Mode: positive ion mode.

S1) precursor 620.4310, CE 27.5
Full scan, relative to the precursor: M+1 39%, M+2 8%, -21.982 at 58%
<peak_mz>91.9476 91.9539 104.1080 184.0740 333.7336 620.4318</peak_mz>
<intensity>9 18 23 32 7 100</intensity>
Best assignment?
Lipid: PC 24:1 (C32H62NO8P, [M+H]+). Sum composition; the individual chains are not resolved. Retention time: 391 s.
Peak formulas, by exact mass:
- 104.1080 C5H14NO+
- 184.0740 C5H15NO4P+
- 620.4318 C32H63NO8P+ (precursor)

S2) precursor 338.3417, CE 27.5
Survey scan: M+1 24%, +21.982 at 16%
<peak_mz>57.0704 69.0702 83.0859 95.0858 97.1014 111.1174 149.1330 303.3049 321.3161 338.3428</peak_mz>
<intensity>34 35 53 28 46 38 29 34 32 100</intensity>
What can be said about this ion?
Lipid FA 22:1 amide (C22H43NO, [M+H]+), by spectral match. Retention time: 367 s.
Peak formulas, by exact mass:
- 57.0704 C4H9+
- 69.0702 C5H9+
- 83.0859 C6H11+
- 95.0858 C7H11+
- 97.1014 C7H13+
- 111.1174 C8H15+
- 149.1330 C11H17+ (C11H27NO lost)
- 303.3049 C22H39+ (H2O + NH3 lost)
- 321.3161 C22H41O+ (NH3 lost)
- 338.3428 C22H44NO+ (precursor)

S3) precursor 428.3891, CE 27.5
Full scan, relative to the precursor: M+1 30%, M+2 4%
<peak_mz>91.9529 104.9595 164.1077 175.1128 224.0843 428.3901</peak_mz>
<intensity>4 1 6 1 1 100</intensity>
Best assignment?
Composition C29H50NO+; not identified further. Another ion of the same compound would help confirm this. Estimated probability 0.95. Retention time: 380 s.
Peak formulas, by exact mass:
- 164.1077 C10H14NO+
- 175.1128 C12H15O+
- 428.3901 C29H50NO+ (precursor)

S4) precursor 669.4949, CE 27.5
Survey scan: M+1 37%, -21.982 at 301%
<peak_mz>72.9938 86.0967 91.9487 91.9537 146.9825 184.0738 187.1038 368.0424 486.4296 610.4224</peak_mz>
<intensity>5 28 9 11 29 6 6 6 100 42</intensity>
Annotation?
C35H71N2NaO6P+; most likely C35H71N2O6P as [M+Na]+. No structure assigned. Estimated probability 0.95. Retention time: 343 s.
Peak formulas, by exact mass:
- 86.0967 C5H12N+
- 146.9825 C2H5NaO4P+
- 610.4224 C32H62NNaO6P+ (C3H9N lost)

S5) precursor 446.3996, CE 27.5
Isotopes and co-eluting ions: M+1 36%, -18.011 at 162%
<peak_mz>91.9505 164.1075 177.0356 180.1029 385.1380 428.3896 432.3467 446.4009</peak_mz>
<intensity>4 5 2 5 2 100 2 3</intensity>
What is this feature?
Composition C29H52NO2+; not identified further. Estimated probability 0.99. Retention time: 380 s.
Peak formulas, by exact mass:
- 164.1075 C10H14NO+
- 180.1029 C10H14NO2+
- 428.3896 C29H50NO+ (H2O lost)
- 446.4009 C29H52NO2+ (precursor)

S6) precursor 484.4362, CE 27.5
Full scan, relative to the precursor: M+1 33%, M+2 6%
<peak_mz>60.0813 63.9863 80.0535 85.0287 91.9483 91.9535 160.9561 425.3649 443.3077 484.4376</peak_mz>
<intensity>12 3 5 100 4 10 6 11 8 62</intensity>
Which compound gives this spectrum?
Fragments are those of a acylcarnitine. Mass fits CAR 22:0, C29H57NO4, as [M+H]+. Retention time: 334 s.
Peak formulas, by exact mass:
- 60.0813 C3H10N+
- 85.0287 C4H5O2+
- 425.3649 C26H49O4+ (C3H9N lost)
- 484.4376 C29H58NO4+ (precursor)

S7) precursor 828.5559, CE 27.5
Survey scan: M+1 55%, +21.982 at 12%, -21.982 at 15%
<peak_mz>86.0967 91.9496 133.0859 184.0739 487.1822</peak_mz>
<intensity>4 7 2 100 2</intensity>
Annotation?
phosphatidylcholine; PC 40:9; C48H78NO8P; [M+H]+. Sum composition; the individual chains are not resolved. Retention time: 395 s.
Peak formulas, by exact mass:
- 86.0967 C5H12N+
- 184.0739 C5H15NO4P+

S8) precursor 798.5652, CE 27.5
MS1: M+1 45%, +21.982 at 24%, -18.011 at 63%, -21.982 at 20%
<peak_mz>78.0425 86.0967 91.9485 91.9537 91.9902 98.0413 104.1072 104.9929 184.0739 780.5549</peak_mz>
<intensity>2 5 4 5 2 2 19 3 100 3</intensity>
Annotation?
[M+H]+ of PC 36:4;O, C44H80NO9P. Estimated probability 0.94. Retention time: 365 s.
Peak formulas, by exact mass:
- 86.0967 C5H12N+
- 104.1072 C5H14NO+
- 184.0739 C5H15NO4P+

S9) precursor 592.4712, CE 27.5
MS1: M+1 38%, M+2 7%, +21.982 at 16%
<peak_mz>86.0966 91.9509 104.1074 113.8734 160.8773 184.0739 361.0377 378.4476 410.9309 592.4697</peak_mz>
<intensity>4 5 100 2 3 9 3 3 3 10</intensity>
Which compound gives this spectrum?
[M+H]+ of LPC O-24:1, C32H66NO6P. Estimated probability 0.93. Retention time: 391 s.
Peak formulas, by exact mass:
- 86.0966 C5H12N+
- 104.1074 C5H14NO+
- 184.0739 C5H15NO4P+
- 592.4697 C32H67NO6P+ (precursor)

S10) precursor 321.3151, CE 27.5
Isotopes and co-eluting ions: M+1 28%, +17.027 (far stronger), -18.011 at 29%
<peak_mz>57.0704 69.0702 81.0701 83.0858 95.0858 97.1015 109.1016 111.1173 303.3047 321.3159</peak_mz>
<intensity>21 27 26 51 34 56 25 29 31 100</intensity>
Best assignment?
Composition C22H41O+; not identified further. Estimated probability 1.00. Retention time: 356 s.
Peak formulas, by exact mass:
- 57.0704 C4H9+
- 69.0702 C5H9+
- 81.0701 C6H9+
- 83.0858 C6H11+
- 95.0858 C7H11+
- 97.1015 C7H13+
- 109.1016 C8H13+
- 111.1173 C8H15+
- 303.3047 C22H39+ (H2O lost)
- 321.3159 C22H41O+ (precursor)

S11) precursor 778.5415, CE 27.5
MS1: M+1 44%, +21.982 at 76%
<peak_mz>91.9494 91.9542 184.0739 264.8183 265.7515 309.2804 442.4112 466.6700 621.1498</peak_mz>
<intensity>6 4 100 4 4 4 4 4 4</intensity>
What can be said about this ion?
[M+H]+ of PC 36:6, C44H76NO8P (rule-based lipid annotation). Retention time: 391 s.
Peak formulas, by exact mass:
- 184.0739 C5H15NO4P+
- 309.2804 C20H37O2+

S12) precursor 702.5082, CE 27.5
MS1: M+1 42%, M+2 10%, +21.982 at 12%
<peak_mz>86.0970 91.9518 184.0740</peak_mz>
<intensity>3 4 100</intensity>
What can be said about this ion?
Fragments are those of a phosphatidylcholine. Mass fits PC 30:2, C38H72NO8P, as [M+H]+. Retention time: 374 s.
Peak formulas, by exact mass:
- 184.0740 C5H15NO4P+

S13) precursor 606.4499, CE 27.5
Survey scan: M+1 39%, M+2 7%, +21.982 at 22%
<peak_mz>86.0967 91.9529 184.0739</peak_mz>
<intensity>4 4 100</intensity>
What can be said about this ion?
C32H65NO7P+; most likely C32H64NO7P as [M+H]+. No structure assigned. Likely class: Glycerophospholipids. Estimated probability 0.96. Retention time: 334 s.
Peak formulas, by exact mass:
- 184.0739 C5H15NO4P+

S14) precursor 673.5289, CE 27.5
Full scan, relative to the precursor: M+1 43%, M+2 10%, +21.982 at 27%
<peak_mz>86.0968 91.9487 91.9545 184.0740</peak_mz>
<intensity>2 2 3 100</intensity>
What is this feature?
Fragments are those of a sphingomyelin. Mass fits SM 32:2;O2, C37H73N2O6P, as [M+H]+. Retention time: 355 s.
Peak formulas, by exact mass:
- 184.0740 C5H15NO4P+

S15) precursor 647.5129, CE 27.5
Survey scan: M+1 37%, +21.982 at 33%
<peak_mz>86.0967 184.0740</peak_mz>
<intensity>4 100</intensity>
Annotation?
SM 30:1;O2, C35H71N2O6P, [M+H]+; sphingomyelin by its class-specific fragments. Only the total of carbons and double bonds is known. Retention time: 343 s.
Peak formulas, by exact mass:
- 86.0967 C5H12N+
- 184.0740 C5H15NO4P+

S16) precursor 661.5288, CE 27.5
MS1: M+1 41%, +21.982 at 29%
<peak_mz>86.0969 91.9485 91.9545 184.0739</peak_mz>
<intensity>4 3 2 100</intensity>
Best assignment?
[M+H]+ of SM 31:1;O2, C36H73N2O6P (rule-based lipid annotation). Sum composition; the individual chains are not resolved. Retention time: 374 s.
Peak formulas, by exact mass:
- 184.0739 C5H15NO4P+

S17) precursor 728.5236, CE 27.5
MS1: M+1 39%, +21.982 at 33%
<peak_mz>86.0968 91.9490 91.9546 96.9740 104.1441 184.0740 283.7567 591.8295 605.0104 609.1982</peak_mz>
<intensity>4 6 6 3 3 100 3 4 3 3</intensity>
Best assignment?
PC 32:3, C40H74NO8P, [M+H]+; phosphatidylcholine by its class-specific fragments. Retention time: 391 s.
Peak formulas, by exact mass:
- 184.0740 C5H15NO4P+

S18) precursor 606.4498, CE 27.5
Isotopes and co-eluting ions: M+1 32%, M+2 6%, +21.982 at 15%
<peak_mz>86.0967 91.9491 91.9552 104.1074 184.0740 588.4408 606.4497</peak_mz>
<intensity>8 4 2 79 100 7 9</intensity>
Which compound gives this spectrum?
lysophosphatidylcholine; LPC 24:1; C32H64NO7P; [M+H]+. Retention time: 358 s.
Peak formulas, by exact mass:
- 86.0967 C5H12N+
- 104.1074 C5H14NO+
- 184.0740 C5H15NO4P+
- 588.4408 C32H63NO6P+ (H2O lost)
- 606.4497 C32H65NO7P+ (precursor)

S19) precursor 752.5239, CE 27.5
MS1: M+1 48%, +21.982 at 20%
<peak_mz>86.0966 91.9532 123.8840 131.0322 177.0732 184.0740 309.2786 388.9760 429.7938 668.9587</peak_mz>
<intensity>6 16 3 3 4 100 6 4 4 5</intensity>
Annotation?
Fragments are those of a phosphatidylcholine. Mass fits PC 34:5, C42H74NO8P, as [M+H]+. Retention time: 385 s.
Peak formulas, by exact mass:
- 86.0966 C5H12N+
- 184.0740 C5H15NO4P+
- 309.2786 C20H37O2+

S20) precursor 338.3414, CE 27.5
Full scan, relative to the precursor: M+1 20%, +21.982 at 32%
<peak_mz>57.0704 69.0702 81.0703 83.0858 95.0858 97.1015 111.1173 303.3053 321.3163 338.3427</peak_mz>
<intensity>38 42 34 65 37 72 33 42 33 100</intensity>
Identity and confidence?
Lipid FA 22:1 amide (C22H43NO, [M+H]+), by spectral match. Retention time: 345 s.
Peak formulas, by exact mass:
- 57.0704 C4H9+
- 69.0702 C5H9+
- 81.0703 C6H9+
- 83.0858 C6H11+
- 95.0858 C7H11+
- 97.1015 C7H13+
- 111.1173 C8H15+
- 303.3053 C22H39+ (H2O + NH3 lost)
- 321.3163 C22H41O+ (NH3 lost)
- 338.3427 C22H44NO+ (precursor)

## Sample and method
Organism or sample type: Mus musculus
Mass spectrometer: Thermo Q Exactive Orbitrap
Medium: high-fat diet
Treatment: vehicle
Material: blood plasma
Sample metadata: diet: HFD; sample source: Plasma; chromatography: Reversed phase; Thermo Acclaim C30 (150 x 2.1mm,3um)
Project: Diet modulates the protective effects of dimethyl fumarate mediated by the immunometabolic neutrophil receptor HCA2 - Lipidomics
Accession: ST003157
